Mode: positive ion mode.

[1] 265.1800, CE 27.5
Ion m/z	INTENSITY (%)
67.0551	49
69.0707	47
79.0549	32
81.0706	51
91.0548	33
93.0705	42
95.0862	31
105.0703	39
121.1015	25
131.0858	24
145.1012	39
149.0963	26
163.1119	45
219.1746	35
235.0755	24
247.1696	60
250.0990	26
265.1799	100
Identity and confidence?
Ion formula C16H25O3+; adduct and structure open. (p = 1.00).
Assigned peaks: 67.0551: C5H7+ loss of C11H18O3; 69.0707: C5H9+ loss of C11H16O3; 79.0549: C6H7+ loss of C10H18O3; 81.0706: C6H9+ loss of C10H16O3; 91.0548: C7H7+ loss of C9H18O3; 93.0705: C7H9+ loss of C9H16O3; 95.0862: C7H11+ loss of C9H14O3; 105.0703: C8H9+ loss of C8H16O3; 121.1015: C9H13+ loss of C7H12O3; 131.0858: C10H11+ loss of C6H14O3; 145.1012: C11H13+ loss of C5H12O3; 149.0963: C10H13O+ loss of C6H12O2; 163.1119: C11H15O+ loss of C5H10O2; 219.1746: C15H23O+ loss of CH2O2; 247.1696: C16H23O2+ loss of H2O; 265.1799: C16H25O3+ precursor

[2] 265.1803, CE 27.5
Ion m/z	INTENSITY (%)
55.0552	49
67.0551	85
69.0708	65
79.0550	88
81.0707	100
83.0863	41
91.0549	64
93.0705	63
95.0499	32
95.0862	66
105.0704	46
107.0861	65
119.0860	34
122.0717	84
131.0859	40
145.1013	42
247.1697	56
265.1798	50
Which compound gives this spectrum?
Ion formula C16H25O3+; adduct and structure open. (p = 1.00).
Assigned peaks: 55.0552: C4H7+; 67.0551: C5H7+ loss of C11H18O3; 69.0708: C5H9+ loss of C11H16O3; 79.0550: C6H7+ loss of C10H18O3; 81.0707: C6H9+ loss of C10H16O3; 83.0863: C6H11+ loss of C10H14O3; 91.0549: C7H7+ loss of C9H18O3; 93.0705: C7H9+ loss of C9H16O3; 95.0499: C6H7O+ loss of C10H18O2; 95.0862: C7H11+ loss of C9H14O3; 105.0704: C8H9+ loss of C8H16O3; 107.0861: C8H11+ loss of C8H14O3; 119.0860: C9H11+ loss of C7H14O3; 131.0859: C10H11+ loss of C6H14O3; 145.1013: C11H13+ loss of C5H12O3; 247.1697: C16H23O2+ loss of H2O; 265.1798: C16H25O3+ precursor

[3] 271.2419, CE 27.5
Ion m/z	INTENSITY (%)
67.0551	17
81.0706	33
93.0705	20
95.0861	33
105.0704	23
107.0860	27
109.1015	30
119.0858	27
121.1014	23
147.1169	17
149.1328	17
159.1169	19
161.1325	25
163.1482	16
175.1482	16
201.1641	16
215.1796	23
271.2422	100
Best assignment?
Ion formula C20H31+; adduct and structure open. (p = 1.00).
Assigned peaks: 67.0551: C5H7+; 81.0706: C6H9+ loss of C14H22; 93.0705: C7H9+ loss of C13H22; 95.0861: C7H11+ loss of C13H20; 105.0704: C8H9+ loss of C12H22; 107.0860: C8H11+ loss of C12H20; 109.1015: C8H13+ loss of C12H18; 119.0858: C9H11+ loss of C11H20; 121.1014: C9H13+ loss of C11H18; 147.1169: C11H15+ loss of C9H16; 149.1328: C11H17+ loss of C9H14; 159.1169: C12H15+ loss of C8H16; 161.1325: C12H17+ loss of C8H14; 163.1482: C12H19+ loss of C8H12; 175.1482: C13H19+ loss of C7H12; 201.1641: C15H21+ loss of C5H10; 215.1796: C16H23+ loss of C4H8; 271.2422: C20H31+ precursor

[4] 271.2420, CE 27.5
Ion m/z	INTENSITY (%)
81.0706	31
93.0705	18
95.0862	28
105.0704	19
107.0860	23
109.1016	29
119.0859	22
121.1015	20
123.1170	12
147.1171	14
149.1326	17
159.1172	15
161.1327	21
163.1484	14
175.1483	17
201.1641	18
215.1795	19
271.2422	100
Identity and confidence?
Ion formula C20H31+; adduct and structure open. (p = 1.00).
Assigned peaks: 81.0706: C6H9+ loss of C14H22; 93.0705: C7H9+ loss of C13H22; 95.0862: C7H11+ loss of C13H20; 105.0704: C8H9+ loss of C12H22; 107.0860: C8H11+ loss of C12H20; 109.1016: C8H13+ loss of C12H18; 119.0859: C9H11+ loss of C11H20; 121.1015: C9H13+ loss of C11H18; 123.1170: C9H15+ loss of C11H16; 147.1171: C11H15+ loss of C9H16; 149.1326: C11H17+ loss of C9H14; 159.1172: C12H15+ loss of C8H16; 161.1327: C12H17+ loss of C8H14; 163.1484: C12H19+ loss of C8H12; 175.1483: C13H19+ loss of C7H12; 201.1641: C15H21+ loss of C5H10; 215.1795: C16H23+ loss of C4H8; 271.2422: C20H31+ precursor

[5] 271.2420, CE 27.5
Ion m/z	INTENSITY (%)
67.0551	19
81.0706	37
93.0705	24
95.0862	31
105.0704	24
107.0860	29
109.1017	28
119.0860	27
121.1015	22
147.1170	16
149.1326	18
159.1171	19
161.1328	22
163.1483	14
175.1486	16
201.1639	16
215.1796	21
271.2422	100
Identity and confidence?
Ion formula C20H31+; adduct and structure open. (p = 1.00).
Assigned peaks: 67.0551: C5H7+; 81.0706: C6H9+ loss of C14H22; 93.0705: C7H9+ loss of C13H22; 95.0862: C7H11+ loss of C13H20; 105.0704: C8H9+ loss of C12H22; 107.0860: C8H11+ loss of C12H20; 109.1017: C8H13+ loss of C12H18; 119.0860: C9H11+ loss of C11H20; 121.1015: C9H13+ loss of C11H18; 147.1170: C11H15+ loss of C9H16; 149.1326: C11H17+ loss of C9H14; 159.1171: C12H15+ loss of C8H16; 161.1328: C12H17+ loss of C8H14; 163.1483: C12H19+ loss of C8H12; 175.1486: C13H19+ loss of C7H12; 201.1639: C15H21+ loss of C5H10; 215.1796: C16H23+ loss of C4H8; 271.2422: C20H31+ precursor

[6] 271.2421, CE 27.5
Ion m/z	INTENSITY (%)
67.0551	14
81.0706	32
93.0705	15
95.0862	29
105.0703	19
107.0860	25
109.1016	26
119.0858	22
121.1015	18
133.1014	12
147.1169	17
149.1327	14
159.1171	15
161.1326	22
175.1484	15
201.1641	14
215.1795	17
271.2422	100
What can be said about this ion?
Ion formula C20H31+; adduct and structure open. (p = 1.00).
Assigned peaks: 67.0551: C5H7+; 81.0706: C6H9+ loss of C14H22; 93.0705: C7H9+ loss of C13H22; 95.0862: C7H11+ loss of C13H20; 105.0703: C8H9+ loss of C12H22; 107.0860: C8H11+ loss of C12H20; 109.1016: C8H13+ loss of C12H18; 119.0858: C9H11+ loss of C11H20; 121.1015: C9H13+ loss of C11H18; 133.1014: C10H13+ loss of C10H18; 147.1169: C11H15+ loss of C9H16; 149.1327: C11H17+ loss of C9H14; 159.1171: C12H15+ loss of C8H16; 161.1326: C12H17+ loss of C8H14; 175.1484: C13H19+ loss of C7H12; 201.1641: C15H21+ loss of C5H10; 215.1795: C16H23+ loss of C4H8; 271.2422: C20H31+ precursor

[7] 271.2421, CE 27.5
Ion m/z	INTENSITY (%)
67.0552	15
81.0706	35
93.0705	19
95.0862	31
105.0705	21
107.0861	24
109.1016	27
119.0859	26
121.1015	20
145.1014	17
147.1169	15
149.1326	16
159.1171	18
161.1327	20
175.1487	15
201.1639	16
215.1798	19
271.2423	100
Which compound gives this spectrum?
Ion formula C20H31+; adduct and structure open. (p = 1.00).
Assigned peaks: 67.0552: C5H7+; 81.0706: C6H9+ loss of C14H22; 93.0705: C7H9+ loss of C13H22; 95.0862: C7H11+ loss of C13H20; 105.0705: C8H9+ loss of C12H22; 107.0861: C8H11+ loss of C12H20; 109.1016: C8H13+ loss of C12H18; 119.0859: C9H11+ loss of C11H20; 121.1015: C9H13+ loss of C11H18; 145.1014: C11H13+ loss of C9H18; 147.1169: C11H15+ loss of C9H16; 149.1326: C11H17+ loss of C9H14; 159.1171: C12H15+ loss of C8H16; 161.1327: C12H17+ loss of C8H14; 175.1487: C13H19+ loss of C7H12; 201.1639: C15H21+ loss of C5H10; 215.1798: C16H23+ loss of C4H8; 271.2423: C20H31+ precursor

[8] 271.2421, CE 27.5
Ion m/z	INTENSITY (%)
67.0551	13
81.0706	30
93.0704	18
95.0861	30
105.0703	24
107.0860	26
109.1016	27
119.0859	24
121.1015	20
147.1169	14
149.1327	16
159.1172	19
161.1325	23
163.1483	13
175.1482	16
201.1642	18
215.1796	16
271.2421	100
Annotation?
Ion formula C20H31+; adduct and structure open. (p = 1.00).
Assigned peaks: 67.0551: C5H7+; 81.0706: C6H9+ loss of C14H22; 93.0704: C7H9+ loss of C13H22; 95.0861: C7H11+ loss of C13H20; 105.0703: C8H9+ loss of C12H22; 107.0860: C8H11+ loss of C12H20; 109.1016: C8H13+ loss of C12H18; 119.0859: C9H11+ loss of C11H20; 121.1015: C9H13+ loss of C11H18; 147.1169: C11H15+ loss of C9H16; 149.1327: C11H17+ loss of C9H14; 159.1172: C12H15+ loss of C8H16; 161.1325: C12H17+ loss of C8H14; 163.1483: C12H19+ loss of C8H12; 175.1482: C13H19+ loss of C7H12; 201.1642: C15H21+ loss of C5H10; 215.1796: C16H23+ loss of C4H8; 271.2421: C20H31+ precursor

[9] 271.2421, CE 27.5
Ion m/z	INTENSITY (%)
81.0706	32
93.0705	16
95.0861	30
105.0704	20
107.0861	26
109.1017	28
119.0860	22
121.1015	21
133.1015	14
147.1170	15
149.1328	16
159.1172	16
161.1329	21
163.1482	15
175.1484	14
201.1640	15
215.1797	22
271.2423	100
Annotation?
Ion formula C20H31+; adduct and structure open. (p = 1.00).
Assigned peaks: 81.0706: C6H9+ loss of C14H22; 93.0705: C7H9+ loss of C13H22; 95.0861: C7H11+ loss of C13H20; 105.0704: C8H9+ loss of C12H22; 107.0861: C8H11+ loss of C12H20; 109.1017: C8H13+ loss of C12H18; 119.0860: C9H11+ loss of C11H20; 121.1015: C9H13+ loss of C11H18; 133.1015: C10H13+ loss of C10H18; 147.1170: C11H15+ loss of C9H16; 149.1328: C11H17+ loss of C9H14; 159.1172: C12H15+ loss of C8H16; 161.1329: C12H17+ loss of C8H14; 163.1482: C12H19+ loss of C8H12; 175.1484: C13H19+ loss of C7H12; 201.1640: C15H21+ loss of C5H10; 215.1797: C16H23+ loss of C4H8; 271.2423: C20H31+ precursor

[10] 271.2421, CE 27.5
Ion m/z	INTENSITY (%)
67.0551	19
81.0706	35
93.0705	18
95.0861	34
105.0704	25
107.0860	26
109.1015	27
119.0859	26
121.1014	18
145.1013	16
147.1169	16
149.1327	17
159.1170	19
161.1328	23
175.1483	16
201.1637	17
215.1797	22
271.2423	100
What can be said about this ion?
Ion formula C20H31+; adduct and structure open. (p = 1.00).
Assigned peaks: 67.0551: C5H7+; 81.0706: C6H9+ loss of C14H22; 93.0705: C7H9+ loss of C13H22; 95.0861: C7H11+ loss of C13H20; 105.0704: C8H9+ loss of C12H22; 107.0860: C8H11+ loss of C12H20; 109.1015: C8H13+ loss of C12H18; 119.0859: C9H11+ loss of C11H20; 121.1014: C9H13+ loss of C11H18; 145.1013: C11H13+ loss of C9H18; 147.1169: C11H15+ loss of C9H16; 149.1327: C11H17+ loss of C9H14; 159.1170: C12H15+ loss of C8H16; 161.1328: C12H17+ loss of C8H14; 175.1483: C13H19+ loss of C7H12; 201.1637: C15H21+ loss of C5H10; 215.1797: C16H23+ loss of C4H8; 271.2423: C20H31+ precursor

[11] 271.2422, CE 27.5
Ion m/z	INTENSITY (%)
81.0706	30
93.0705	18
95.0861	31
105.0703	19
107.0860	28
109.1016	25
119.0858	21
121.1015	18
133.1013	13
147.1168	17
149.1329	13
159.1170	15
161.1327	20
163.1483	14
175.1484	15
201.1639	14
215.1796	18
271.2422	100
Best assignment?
Ion formula C20H31+; adduct and structure open. (p = 1.00).
Assigned peaks: 81.0706: C6H9+ loss of C14H22; 93.0705: C7H9+ loss of C13H22; 95.0861: C7H11+ loss of C13H20; 105.0703: C8H9+ loss of C12H22; 107.0860: C8H11+ loss of C12H20; 109.1016: C8H13+ loss of C12H18; 119.0858: C9H11+ loss of C11H20; 121.1015: C9H13+ loss of C11H18; 133.1013: C10H13+ loss of C10H18; 147.1168: C11H15+ loss of C9H16; 149.1329: C11H17+ loss of C9H14; 159.1170: C12H15+ loss of C8H16; 161.1327: C12H17+ loss of C8H14; 163.1483: C12H19+ loss of C8H12; 175.1484: C13H19+ loss of C7H12; 201.1639: C15H21+ loss of C5H10; 215.1796: C16H23+ loss of C4H8; 271.2422: C20H31+ precursor

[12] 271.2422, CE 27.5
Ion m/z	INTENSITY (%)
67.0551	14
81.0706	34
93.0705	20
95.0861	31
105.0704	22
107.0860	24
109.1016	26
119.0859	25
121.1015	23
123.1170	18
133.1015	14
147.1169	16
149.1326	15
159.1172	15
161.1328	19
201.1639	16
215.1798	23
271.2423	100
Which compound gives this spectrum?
Ion formula C20H31+; adduct and structure open. (p = 1.00).
Assigned peaks: 67.0551: C5H7+; 81.0706: C6H9+ loss of C14H22; 93.0705: C7H9+ loss of C13H22; 95.0861: C7H11+ loss of C13H20; 105.0704: C8H9+ loss of C12H22; 107.0860: C8H11+ loss of C12H20; 109.1016: C8H13+ loss of C12H18; 119.0859: C9H11+ loss of C11H20; 121.1015: C9H13+ loss of C11H18; 123.1170: C9H15+ loss of C11H16; 133.1015: C10H13+ loss of C10H18; 147.1169: C11H15+ loss of C9H16; 149.1326: C11H17+ loss of C9H14; 159.1172: C12H15+ loss of C8H16; 161.1328: C12H17+ loss of C8H14; 201.1639: C15H21+ loss of C5H10; 215.1798: C16H23+ loss of C4H8; 271.2423: C20H31+ precursor

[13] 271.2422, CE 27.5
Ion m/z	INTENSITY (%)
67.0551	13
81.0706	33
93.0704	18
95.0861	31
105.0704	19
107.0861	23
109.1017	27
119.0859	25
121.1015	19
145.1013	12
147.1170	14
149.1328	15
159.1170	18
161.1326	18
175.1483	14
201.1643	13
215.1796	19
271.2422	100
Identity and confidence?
Ion formula C20H31+; adduct and structure open. (p = 1.00).
Assigned peaks: 67.0551: C5H7+; 81.0706: C6H9+ loss of C14H22; 93.0704: C7H9+ loss of C13H22; 95.0861: C7H11+ loss of C13H20; 105.0704: C8H9+ loss of C12H22; 107.0861: C8H11+ loss of C12H20; 109.1017: C8H13+ loss of C12H18; 119.0859: C9H11+ loss of C11H20; 121.1015: C9H13+ loss of C11H18; 145.1013: C11H13+ loss of C9H18; 147.1170: C11H15+ loss of C9H16; 149.1328: C11H17+ loss of C9H14; 159.1170: C12H15+ loss of C8H16; 161.1326: C12H17+ loss of C8H14; 175.1483: C13H19+ loss of C7H12; 201.1643: C15H21+ loss of C5H10; 215.1796: C16H23+ loss of C4H8; 271.2422: C20H31+ precursor

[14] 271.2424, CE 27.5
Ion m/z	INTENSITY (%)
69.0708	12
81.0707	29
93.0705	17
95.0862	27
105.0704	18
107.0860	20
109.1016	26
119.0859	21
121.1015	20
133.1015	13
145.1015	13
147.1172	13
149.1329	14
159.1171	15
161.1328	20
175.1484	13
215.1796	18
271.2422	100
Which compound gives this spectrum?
Ion formula C20H31+; adduct and structure open. (p = 1.00).
Assigned peaks: 69.0708: C5H9+; 81.0707: C6H9+ loss of C14H22; 93.0705: C7H9+ loss of C13H22; 95.0862: C7H11+ loss of C13H20; 105.0704: C8H9+ loss of C12H22; 107.0860: C8H11+ loss of C12H20; 109.1016: C8H13+ loss of C12H18; 119.0859: C9H11+ loss of C11H20; 121.1015: C9H13+ loss of C11H18; 133.1015: C10H13+ loss of C10H18; 145.1015: C11H13+ loss of C9H18; 147.1172: C11H15+ loss of C9H16; 149.1329: C11H17+ loss of C9H14; 159.1171: C12H15+ loss of C8H16; 161.1328: C12H17+ loss of C8H14; 175.1484: C13H19+ loss of C7H12; 215.1796: C16H23+ loss of C4H8; 271.2422: C20H31+ precursor

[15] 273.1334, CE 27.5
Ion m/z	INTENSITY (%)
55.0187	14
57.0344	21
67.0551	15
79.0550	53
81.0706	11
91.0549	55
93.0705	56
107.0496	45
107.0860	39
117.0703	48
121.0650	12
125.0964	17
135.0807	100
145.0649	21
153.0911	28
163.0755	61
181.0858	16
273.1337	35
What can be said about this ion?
Ion formula C13H21O6+; adduct and structure open. (p = 1.00).
Assigned peaks: 55.0187: C3H3O+; 57.0344: C3H5O+; 67.0551: C5H7+; 79.0550: C6H7+ loss of C7H14O6; 81.0706: C6H9+ loss of C7H12O6; 91.0549: C7H7+ loss of C6H14O6; 93.0705: C7H9+ loss of C6H12O6; 107.0496: C7H7O+ loss of C6H14O5; 107.0860: C8H11+ loss of C5H10O6; 117.0703: C9H9+ loss of C4H12O6; 121.0650: C8H9O+ loss of C5H12O5; 125.0964: C8H13O+ loss of C5H8O5; 135.0807: C9H11O+ loss of C4H10O5; 145.0649: C10H9O+ loss of C3H12O5; 153.0911: C9H13O2+ loss of C4H8O4; 163.0755: C10H11O2+ loss of C3H10O4; 181.0858: C10H13O3+ loss of C3H8O3; 273.1337: C13H21O6+ precursor

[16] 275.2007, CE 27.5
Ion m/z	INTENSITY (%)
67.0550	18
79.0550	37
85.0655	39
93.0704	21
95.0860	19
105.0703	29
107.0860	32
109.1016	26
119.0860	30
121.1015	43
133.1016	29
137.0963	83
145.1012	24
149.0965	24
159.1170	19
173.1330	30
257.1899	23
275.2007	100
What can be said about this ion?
Ion formula C18H27O2+; adduct and structure open. (p = 1.00).
Assigned peaks: 67.0550: C5H7+; 79.0550: C6H7+ loss of C12H20O2; 85.0655: C5H9O+ loss of C13H18O; 93.0704: C7H9+ loss of C11H18O2; 95.0860: C7H11+ loss of C11H16O2; 105.0703: C8H9+ loss of C10H18O2; 107.0860: C8H11+ loss of C10H16O2; 109.1016: C8H13+ loss of C10H14O2; 119.0860: C9H11+ loss of C9H16O2; 121.1015: C9H13+ loss of C9H14O2; 133.1016: C10H13+ loss of C8H14O2; 137.0963: C9H13O+ loss of C9H14O; 145.1012: C11H13+ loss of C7H14O2; 149.0965: C10H13O+ loss of C8H14O; 159.1170: C12H15+ loss of C6H12O2; 173.1330: C13H17+ loss of C5H10O2; 257.1899: C18H25O+ loss of H2O; 275.2007: C18H27O2+ precursor

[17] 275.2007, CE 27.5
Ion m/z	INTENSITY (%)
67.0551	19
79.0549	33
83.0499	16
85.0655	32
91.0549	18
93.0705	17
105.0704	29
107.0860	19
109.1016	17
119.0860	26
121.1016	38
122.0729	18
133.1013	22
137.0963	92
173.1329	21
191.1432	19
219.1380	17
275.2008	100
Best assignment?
Ion formula C18H27O2+; adduct and structure open. (p = 1.00).
Assigned peaks: 67.0551: C5H7+; 79.0549: C6H7+ loss of C12H20O2; 83.0499: C5H7O+ loss of C13H20O; 85.0655: C5H9O+ loss of C13H18O; 91.0549: C7H7+ loss of C11H20O2; 93.0705: C7H9+ loss of C11H18O2; 105.0704: C8H9+ loss of C10H18O2; 107.0860: C8H11+ loss of C10H16O2; 109.1016: C8H13+ loss of C10H14O2; 119.0860: C9H11+ loss of C9H16O2; 121.1016: C9H13+ loss of C9H14O2; 122.0729: C8H10O+•; 133.1013: C10H13+ loss of C8H14O2; 137.0963: C9H13O+ loss of C9H14O; 173.1329: C13H17+ loss of C5H10O2; 191.1432: C13H19O+ loss of C5H8O; 219.1380: C14H19O2+ loss of C4H8; 275.2008: C18H27O2+ precursor

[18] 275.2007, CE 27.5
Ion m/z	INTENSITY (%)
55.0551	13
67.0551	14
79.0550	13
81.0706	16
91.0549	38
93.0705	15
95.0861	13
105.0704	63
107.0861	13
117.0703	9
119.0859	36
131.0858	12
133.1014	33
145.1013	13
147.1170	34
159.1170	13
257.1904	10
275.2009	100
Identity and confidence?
Ion formula C18H27O2+; adduct and structure open. (p = 1.00).
Assigned peaks: 55.0551: C4H7+; 67.0551: C5H7+; 79.0550: C6H7+ loss of C12H20O2; 81.0706: C6H9+ loss of C12H18O2; 91.0549: C7H7+ loss of C11H20O2; 93.0705: C7H9+ loss of C11H18O2; 95.0861: C7H11+ loss of C11H16O2; 105.0704: C8H9+ loss of C10H18O2; 107.0861: C8H11+ loss of C10H16O2; 117.0703: C9H9+ loss of C9H18O2; 119.0859: C9H11+ loss of C9H16O2; 131.0858: C10H11+ loss of C8H16O2; 133.1014: C10H13+ loss of C8H14O2; 145.1013: C11H13+ loss of C7H14O2; 147.1170: C11H15+ loss of C7H12O2; 159.1170: C12H15+ loss of C6H12O2; 257.1904: C18H25O+ loss of H2O; 275.2009: C18H27O2+ precursor

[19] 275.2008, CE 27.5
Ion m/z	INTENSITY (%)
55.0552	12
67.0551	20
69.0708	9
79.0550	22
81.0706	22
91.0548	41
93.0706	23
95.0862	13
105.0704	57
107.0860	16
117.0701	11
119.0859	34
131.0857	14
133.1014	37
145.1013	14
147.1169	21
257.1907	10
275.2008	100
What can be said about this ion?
Ion formula C18H27O2+; adduct and structure open. Class: Fatty Acyls. (p = 1.00).
Assigned peaks: 55.0552: C4H7+; 67.0551: C5H7+; 69.0708: C5H9+; 79.0550: C6H7+ loss of C12H20O2; 81.0706: C6H9+ loss of C12H18O2; 91.0548: C7H7+ loss of C11H20O2; 93.0706: C7H9+ loss of C11H18O2; 95.0862: C7H11+ loss of C11H16O2; 105.0704: C8H9+ loss of C10H18O2; 107.0860: C8H11+ loss of C10H16O2; 117.0701: C9H9+ loss of C9H18O2; 119.0859: C9H11+ loss of C9H16O2; 131.0857: C10H11+ loss of C8H16O2; 133.1014: C10H13+ loss of C8H14O2; 145.1013: C11H13+ loss of C7H14O2; 147.1169: C11H15+ loss of C7H12O2; 257.1907: C18H25O+ loss of H2O; 275.2008: C18H27O2+ precursor

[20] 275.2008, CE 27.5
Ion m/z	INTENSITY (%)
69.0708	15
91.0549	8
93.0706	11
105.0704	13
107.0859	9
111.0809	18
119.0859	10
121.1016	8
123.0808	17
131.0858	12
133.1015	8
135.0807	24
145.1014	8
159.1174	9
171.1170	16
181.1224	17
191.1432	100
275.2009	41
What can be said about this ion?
Ion formula C18H27O2+; adduct and structure open. (p = 1.00).
Assigned peaks: 69.0708: C5H9+; 91.0549: C7H7+ loss of C11H20O2; 93.0706: C7H9+ loss of C11H18O2; 105.0704: C8H9+ loss of C10H18O2; 107.0859: C8H11+ loss of C10H16O2; 111.0809: C7H11O+ loss of C11H16O; 119.0859: C9H11+ loss of C9H16O2; 121.1016: C9H13+ loss of C9H14O2; 123.0808: C8H11O+ loss of C10H16O; 131.0858: C10H11+ loss of C8H16O2; 133.1015: C10H13+ loss of C8H14O2; 135.0807: C9H11O+ loss of C9H16O; 145.1014: C11H13+ loss of C7H14O2; 159.1174: C12H15+ loss of C6H12O2; 171.1170: C13H15+ loss of C5H12O2; 181.1224: C11H17O2+ loss of C7H10; 191.1432: C13H19O+ loss of C5H8O; 275.2009: C18H27O2+ precursor
Possible structures for C18H26O2 [M+H]+ (probability): CC(=O)C=CC=C(C)C=CC12OC1(C)CCCC2(C)C: 36%; CC(=O)CCC=C(C)C=CC1=C(C)C(=O)CCC1(C)C: 17%; CC(=O)CCC=C(C)C=CC1C(C)=CC(=O)CC1(C)C: 4%; CC(=O)C=CC1(C)C(C)CCC2(C)C(C)=CC(=O)CC21: 4%; something else: 39%

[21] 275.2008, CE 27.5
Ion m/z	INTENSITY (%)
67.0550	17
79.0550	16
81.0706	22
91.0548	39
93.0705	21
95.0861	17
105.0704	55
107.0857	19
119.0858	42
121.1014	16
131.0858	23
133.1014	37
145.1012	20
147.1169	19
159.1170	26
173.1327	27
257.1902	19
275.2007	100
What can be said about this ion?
Ion formula C18H27O2+; adduct and structure open. (p = 1.00).
Assigned peaks: 67.0550: C5H7+; 79.0550: C6H7+ loss of C12H20O2; 81.0706: C6H9+ loss of C12H18O2; 91.0548: C7H7+ loss of C11H20O2; 93.0705: C7H9+ loss of C11H18O2; 95.0861: C7H11+ loss of C11H16O2; 105.0704: C8H9+ loss of C10H18O2; 107.0857: C8H11+ loss of C10H16O2; 119.0858: C9H11+ loss of C9H16O2; 121.1014: C9H13+ loss of C9H14O2; 131.0858: C10H11+ loss of C8H16O2; 133.1014: C10H13+ loss of C8H14O2; 145.1012: C11H13+ loss of C7H14O2; 147.1169: C11H15+ loss of C7H12O2; 159.1170: C12H15+ loss of C6H12O2; 173.1327: C13H17+ loss of C5H10O2; 257.1902: C18H25O+ loss of H2O; 275.2007: C18H27O2+ precursor

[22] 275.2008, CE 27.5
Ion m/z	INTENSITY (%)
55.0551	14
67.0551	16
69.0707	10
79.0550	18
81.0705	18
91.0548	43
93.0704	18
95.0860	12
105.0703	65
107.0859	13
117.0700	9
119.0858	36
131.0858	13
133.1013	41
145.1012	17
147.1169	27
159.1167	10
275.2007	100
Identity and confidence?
Ion formula C18H27O2+; adduct and structure open. (p = 1.00).
Assigned peaks: 55.0551: C4H7+; 67.0551: C5H7+; 69.0707: C5H9+; 79.0550: C6H7+ loss of C12H20O2; 81.0705: C6H9+ loss of C12H18O2; 91.0548: C7H7+ loss of C11H20O2; 93.0704: C7H9+ loss of C11H18O2; 95.0860: C7H11+ loss of C11H16O2; 105.0703: C8H9+ loss of C10H18O2; 107.0859: C8H11+ loss of C10H16O2; 117.0700: C9H9+ loss of C9H18O2; 119.0858: C9H11+ loss of C9H16O2; 131.0858: C10H11+ loss of C8H16O2; 133.1013: C10H13+ loss of C8H14O2; 145.1012: C11H13+ loss of C7H14O2; 147.1169: C11H15+ loss of C7H12O2; 159.1167: C12H15+ loss of C6H12O2; 275.2007: C18H27O2+ precursor

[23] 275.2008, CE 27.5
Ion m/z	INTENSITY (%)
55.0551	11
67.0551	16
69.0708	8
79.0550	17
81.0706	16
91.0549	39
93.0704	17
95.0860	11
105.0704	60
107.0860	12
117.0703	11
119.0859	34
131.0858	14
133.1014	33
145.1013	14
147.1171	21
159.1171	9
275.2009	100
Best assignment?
Ion formula C18H27O2+; adduct and structure open. Class: Fatty Acyls. (p = 1.00).
Assigned peaks: 55.0551: C4H7+; 67.0551: C5H7+; 69.0708: C5H9+; 79.0550: C6H7+ loss of C12H20O2; 81.0706: C6H9+ loss of C12H18O2; 91.0549: C7H7+ loss of C11H20O2; 93.0704: C7H9+ loss of C11H18O2; 95.0860: C7H11+ loss of C11H16O2; 105.0704: C8H9+ loss of C10H18O2; 107.0860: C8H11+ loss of C10H16O2; 117.0703: C9H9+ loss of C9H18O2; 119.0859: C9H11+ loss of C9H16O2; 131.0858: C10H11+ loss of C8H16O2; 133.1014: C10H13+ loss of C8H14O2; 145.1013: C11H13+ loss of C7H14O2; 147.1171: C11H15+ loss of C7H12O2; 159.1171: C12H15+ loss of C6H12O2; 275.2009: C18H27O2+ precursor

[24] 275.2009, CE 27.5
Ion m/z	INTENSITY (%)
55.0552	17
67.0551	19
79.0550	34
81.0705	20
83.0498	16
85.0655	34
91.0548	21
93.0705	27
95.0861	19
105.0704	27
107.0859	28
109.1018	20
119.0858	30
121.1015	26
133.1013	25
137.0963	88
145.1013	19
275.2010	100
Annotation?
Ion formula C18H27O2+; adduct and structure open. (p = 1.00).
Assigned peaks: 55.0552: C4H7+; 67.0551: C5H7+; 79.0550: C6H7+ loss of C12H20O2; 81.0705: C6H9+ loss of C12H18O2; 83.0498: C5H7O+ loss of C13H20O; 85.0655: C5H9O+ loss of C13H18O; 91.0548: C7H7+ loss of C11H20O2; 93.0705: C7H9+ loss of C11H18O2; 95.0861: C7H11+ loss of C11H16O2; 105.0704: C8H9+ loss of C10H18O2; 107.0859: C8H11+ loss of C10H16O2; 109.1018: C8H13+ loss of C10H14O2; 119.0858: C9H11+ loss of C9H16O2; 121.1015: C9H13+ loss of C9H14O2; 133.1013: C10H13+ loss of C8H14O2; 137.0963: C9H13O+ loss of C9H14O; 145.1013: C11H13+ loss of C7H14O2; 275.2010: C18H27O2+ precursor

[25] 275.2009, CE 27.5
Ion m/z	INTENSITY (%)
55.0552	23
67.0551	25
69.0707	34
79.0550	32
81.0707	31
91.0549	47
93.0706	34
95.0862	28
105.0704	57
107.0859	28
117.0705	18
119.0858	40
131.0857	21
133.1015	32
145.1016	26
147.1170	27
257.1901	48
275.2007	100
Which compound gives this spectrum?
Ion formula C18H27O2+; adduct and structure open. Class: Fatty Acyls. (p = 1.00).
Assigned peaks: 55.0552: C4H7+; 67.0551: C5H7+; 69.0707: C5H9+; 79.0550: C6H7+ loss of C12H20O2; 81.0707: C6H9+ loss of C12H18O2; 91.0549: C7H7+ loss of C11H20O2; 93.0706: C7H9+ loss of C11H18O2; 95.0862: C7H11+ loss of C11H16O2; 105.0704: C8H9+ loss of C10H18O2; 107.0859: C8H11+ loss of C10H16O2; 117.0705: C9H9+ loss of C9H18O2; 119.0858: C9H11+ loss of C9H16O2; 131.0857: C10H11+ loss of C8H16O2; 133.1015: C10H13+ loss of C8H14O2; 145.1016: C11H13+ loss of C7H14O2; 147.1170: C11H15+ loss of C7H12O2; 257.1901: C18H25O+ loss of H2O; 275.2007: C18H27O2+ precursor

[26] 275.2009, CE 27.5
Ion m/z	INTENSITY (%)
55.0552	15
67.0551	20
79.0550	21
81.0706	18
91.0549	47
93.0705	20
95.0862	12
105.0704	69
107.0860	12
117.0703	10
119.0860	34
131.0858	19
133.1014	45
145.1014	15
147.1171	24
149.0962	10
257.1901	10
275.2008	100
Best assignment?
Ion formula C18H27O2+; adduct and structure open. (p = 1.00).
Assigned peaks: 55.0552: C4H7+; 67.0551: C5H7+; 79.0550: C6H7+ loss of C12H20O2; 81.0706: C6H9+ loss of C12H18O2; 91.0549: C7H7+ loss of C11H20O2; 93.0705: C7H9+ loss of C11H18O2; 95.0862: C7H11+ loss of C11H16O2; 105.0704: C8H9+ loss of C10H18O2; 107.0860: C8H11+ loss of C10H16O2; 117.0703: C9H9+ loss of C9H18O2; 119.0860: C9H11+ loss of C9H16O2; 131.0858: C10H11+ loss of C8H16O2; 133.1014: C10H13+ loss of C8H14O2; 145.1014: C11H13+ loss of C7H14O2; 147.1171: C11H15+ loss of C7H12O2; 149.0962: C10H13O+ loss of C8H14O; 257.1901: C18H25O+ loss of H2O; 275.2008: C18H27O2+ precursor

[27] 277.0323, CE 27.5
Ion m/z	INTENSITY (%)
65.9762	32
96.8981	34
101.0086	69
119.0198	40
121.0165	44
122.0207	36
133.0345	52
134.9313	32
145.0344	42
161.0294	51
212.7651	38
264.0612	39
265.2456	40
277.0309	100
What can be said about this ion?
No confident match or formula.

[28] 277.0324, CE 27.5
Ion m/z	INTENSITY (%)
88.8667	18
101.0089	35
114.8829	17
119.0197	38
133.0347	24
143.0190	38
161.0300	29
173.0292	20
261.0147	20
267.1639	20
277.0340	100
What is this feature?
No annotation.

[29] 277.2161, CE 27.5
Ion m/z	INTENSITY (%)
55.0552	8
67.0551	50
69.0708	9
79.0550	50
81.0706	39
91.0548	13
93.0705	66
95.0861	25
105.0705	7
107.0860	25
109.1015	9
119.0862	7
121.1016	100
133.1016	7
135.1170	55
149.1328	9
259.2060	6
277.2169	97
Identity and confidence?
Ion formula C18H29O2+; adduct and structure open. (p = 1.00).
Assigned peaks: 55.0552: C4H7+; 67.0551: C5H7+; 69.0708: C5H9+; 79.0550: C6H7+ loss of C12H22O2; 81.0706: C6H9+ loss of C12H20O2; 91.0548: C7H7+ loss of C11H22O2; 93.0705: C7H9+ loss of C11H20O2; 95.0861: C7H11+ loss of C11H18O2; 105.0705: C8H9+ loss of C10H20O2; 107.0860: C8H11+ loss of C10H18O2; 109.1015: C8H13+ loss of C10H16O2; 119.0862: C9H11+ loss of C9H18O2; 121.1016: C9H13+ loss of C9H16O2; 133.1016: C10H13+ loss of C8H16O2; 135.1170: C10H15+ loss of C8H14O2; 149.1328: C11H17+ loss of C7H12O2; 259.2060: C18H27O+ loss of H2O; 277.2169: C18H29O2+ precursor

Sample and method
Source given for the study: Lycium chinense
Mass spectrometer: Q Exactive
Title: Reference metabolome of Lycium chinense, several tissues, redundant spectra removed
